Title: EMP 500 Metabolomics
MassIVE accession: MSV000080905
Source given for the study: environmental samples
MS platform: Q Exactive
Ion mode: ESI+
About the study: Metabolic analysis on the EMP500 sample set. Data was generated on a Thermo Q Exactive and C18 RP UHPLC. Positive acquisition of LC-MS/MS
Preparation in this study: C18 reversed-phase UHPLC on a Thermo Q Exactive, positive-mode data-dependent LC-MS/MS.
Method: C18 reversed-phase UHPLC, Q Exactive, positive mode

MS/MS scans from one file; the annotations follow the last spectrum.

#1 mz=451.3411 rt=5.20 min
81.070: 465 (C6H9+), 95.085: 999 (C7H11+)
107.085: 468 (C8H11+), 109.101: 916 (C8H13+)
111.080: 983 (C7H11O+), 121.101: 624 (C9H13+)
123.117: 751 (C9H15+), 133.101: 412 (C10H13+)
135.117: 502 (C10H15+), 149.132: 500 (C11H17+)
163.148: 468 (C12H19+), 177.164: 616 (C13H21+)
205.195: 788 (C15H25+), 245.226: 550 (C18H29+)
273.257: 478 (C20H33+), 355.299: 993 (C25H39O+ loss of C2H8O4)
373.310: 631 (C25H41O2+ loss of C2H6O3), 391.321: 586 (C25H43O3+ loss of C2H4O2)
#2 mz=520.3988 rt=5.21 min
95.085: 217 (C7H11+), 109.101: 169 (C8H13+)
123.117: 139 (C9H15+), 137.132: 95 (C10H17+)
151.148: 175 (C11H19+), 205.195: 116 (C15H25+)
209.117: 98 (C12H17O3+), 219.210: 106 (C16H27+)
237.148: 137 (C14H21O3+), 251.163: 85 (C15H23O3+)
305.210: 101 (C19H29O3+), 393.279: 108
397.310: 182, 415.320: 722 (C27H43O3+)
416.323: 160, 443.316: 125 (C28H43O4+ loss of C3H11NO)
492.404: 146 (C30H54NO4+ loss of CO), 520.399: 999 (C31H54NO5+ (precursor))
#3 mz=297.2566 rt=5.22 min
93.070: 320 (C7H9+), 95.085: 364 (C7H11+)
107.085: 145 (C8H11+), 109.101: 225 (C8H13+)
119.085: 196 (C9H11+), 121.101: 438 (C9H13+)
133.101: 244 (C10H13+), 135.117: 117 (C10H15+)
145.101: 185 (C11H13+), 147.117: 217 (C11H15+)
159.117: 210 (C12H15+), 163.148: 146 (C12H19+)
189.164: 267 (C14H21+), 201.164: 116 (C15H21+ loss of C7H12)
205.195: 358 (C15H25+ loss of C7H8), 213.164: 155 (C16H21+ loss of C6H12)
215.179: 133 (C16H23+ loss of C6H10), 297.257: 999 (C22H33+ (precursor))
#4 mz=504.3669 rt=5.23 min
81.070: 233 (C6H9+), 95.085: 524 (C7H11+)
109.101: 513 (C8H13+), 121.101: 178 (C9H13+)
123.117: 324 (C9H15+), 135.117: 162 (C10H15+)
137.132: 231 (C10H17+), 149.132: 168 (C11H17+)
151.148: 271 (C11H19+), 163.148: 192 (C12H19+)
177.164: 217 (C13H21+), 189.091: 200 (C12H13O2+)
205.195: 312 (C15H25+), 219.211: 475 (C16H27+)
245.153: 154 (C16H21O2+), 297.257: 322 (C22H33+)
409.310: 459 (C28H41O2+ loss of C2H9NO3), 427.321: 999 (C28H43O3+ loss of C2H7NO2)
#5 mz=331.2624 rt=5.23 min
81.070: 200 (C6H9+), 95.085: 445 (C7H11+)
107.085: 299 (C8H11+), 109.101: 479 (C8H13+)
119.085: 202 (C9H11+), 121.101: 245 (C9H13+)
123.117: 158 (C9H15+), 133.101: 283 (C10H13+)
147.117: 169 (C11H15+), 153.091: 255 (C9H13O2+)
161.132: 180 (C12H17+), 163.148: 383 (C12H19+)
165.091: 156 (C10H13O2+), 177.164: 999 (C13H21+)
179.106: 175 (C11H15O2+), 189.164: 249 (C14H21+)
271.241: 251 (C20H31+ loss of C2H4O2), 331.263: 702 (C22H35O2+ (precursor))
#6 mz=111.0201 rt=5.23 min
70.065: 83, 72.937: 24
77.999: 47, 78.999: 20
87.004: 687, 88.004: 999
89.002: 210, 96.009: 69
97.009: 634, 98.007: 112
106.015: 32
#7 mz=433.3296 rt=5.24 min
81.070: 767 (C6H9+), 83.086: 395 (C6H11+)
89.060: 953, 95.085: 999 (C7H11+)
107.086: 422 (C8H11+), 109.101: 879 (C8H13+)
119.085: 450 (C9H11+), 121.101: 514 (C9H13+)
123.117: 474 (C9H15+), 133.086: 464
135.117: 488 (C10H15+), 145.101: 411 (C11H13+)
151.148: 370 (C11H19+), 163.148: 411 (C12H19+)
177.164: 676 (C13H21+), 205.195: 775 (C15H25+)
397.310: 575 (C27H41O2+ loss of 2 H2O), 415.318: 414 (C27H43O3+ loss of H2O)
#8 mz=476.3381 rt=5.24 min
81.070: 124 (C6H9+), 95.085: 259 (C7H11+)
109.101: 219 (C8H13+), 123.117: 135 (C9H15+)
133.101: 100 (C10H13+), 137.132: 141 (C10H17+)
149.132: 114 (C11H17+), 163.148: 209 (C12H19+)
177.091: 130 (C11H13O2+), 177.164: 158 (C13H21+)
189.164: 122 (C14H21+), 191.106: 118 (C12H15O2+)
191.179: 107 (C14H23+), 203.107: 94 (C13H15O2+)
205.195: 138 (C15H25+), 381.277: 265 (C26H37O2+ loss of C2H9NO3)
399.287: 999 (C26H39O3+ loss of C2H7NO2), 400.290: 115
#9 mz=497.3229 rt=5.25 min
95.085: 8, 436.288: 24
437.302: 396 (C27H42NaO3+ loss of C2H4O2), 438.306: 60
497.323: 999 (C29H46NaO5+ (precursor))
#10 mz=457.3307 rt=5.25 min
81.070: 386 (C6H9+), 95.085: 671 (C7H11+)
107.085: 273 (C8H11+), 109.101: 559 (C8H13+)
119.085: 235 (C9H11+), 121.101: 287 (C9H13+)
123.117: 355 (C9H15+), 133.101: 262 (C10H13+)
135.117: 253 (C10H15+), 145.101: 237 (C11H13+)
159.117: 303 (C12H15+), 163.148: 254 (C12H19+)
171.117: 269, 173.132: 247 (C13H17+)
177.164: 999 (C13H21+), 185.132: 242
379.299: 791 (C27H39O+ loss of C2H6O3), 397.310: 984 (C27H41O2+ loss of C2H4O2)
#11 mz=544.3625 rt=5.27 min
95.085: 287 (C7H11+), 109.101: 245 (C8H13+)
123.117: 154 (C9H15+), 180.065: 173 (C9H10NO3+)
186.091: 150 (C12H12NO+), 205.195: 181 (C15H25+)
206.081: 141 (C11H12NO3+), 232.097: 267 (C13H14NO3+)
234.112: 255 (C13H16NO3+), 246.112: 211 (C14H16NO3+)
266.138: 206 (C14H20NO4+), 274.143: 153 (C16H20NO3+)
302.174: 179 (C18H24NO3+), 306.169: 155 (C17H24NO4+)
314.175: 162 (C19H24NO3+), 452.316: 933 (C29H42NO3+ loss of C3H8O3)
484.342: 999 (C30H46NO4+ loss of C2H4O2), 485.346: 149
#12 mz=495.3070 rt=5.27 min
95.085: 7 (C7H11+), 107.086: 6
109.101: 6, 177.164: 14 (C13H21+)
178.167: 7, 189.164: 6
399.325: 25, 400.329: 14
401.306: 5, 435.287: 157 (C27H40NaO3+ loss of C2H4O2)
436.290: 22, 453.298: 9 (C27H42NaO4+ loss of C2H2O)
454.300: 5, 495.308: 999 (C29H44NaO5+ (precursor))

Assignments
1 (451.3411): Ion formula C27H47O5+; adduct and structure open. Estimated probability 0.98.
2 (520.3988): Ion formula C31H54NO5+; adduct and structure open. Estimated probability 0.99.
3 (297.2566): Ion formula C22H33+; adduct and structure open.
4 (504.3669): C30H50NO5+; most likely C30H46O5 as [M+NH4]+. No structure assigned. Estimated probability 0.99.
5 (331.2624): Ion formula C22H35O2+; adduct and structure open.
6 (111.0201): No confident match or formula.
7 (433.3296): Ion formula C27H45O4+; adduct and structure open.
8 (476.3381): C28H46NO5+; most likely C28H42O5 as [M+NH4]+. No structure assigned. Likely class: Prenol lipids. Estimated probability 0.97.
9 (497.3229): C29H46NaO5+; most likely C29H46O5 as [M+Na]+. No structure assigned. Estimated probability 0.99.
10 (457.3307): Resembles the [M+H]+ spectrum of 2a-Acetoxy-3,22-stictandione (CC(=O)OC1CC2(C)C(CCC3(C)C2CCC2C4(C)CCC(C)(C)C(=O)C4CCC23C)C(C)(C)C1=O, m/z 499.3782); the precursor differs by -C3H6. Ion C29H45O4+, neutral C29H44O4. Treat the relationship as a lead only.
11 (544.3625): C32H50NO6+; most likely C32H49NO6 as [M+H]+. No structure assigned.
12 (495.3070): C29H44NaO5+; most likely C29H44O5 as [M+Na]+. No structure assigned. Estimated probability 0.98.
Chance of each structure for C29H44O5 [M+Na]+: 0.10 Hecogenin acetate, CC(=O)OC1CCC2(C)C(CCC3C2CC(=O)C2(C)C3CC3OC4(CCC(C)CO4)C(C)C32)C1; 0.90 none of these
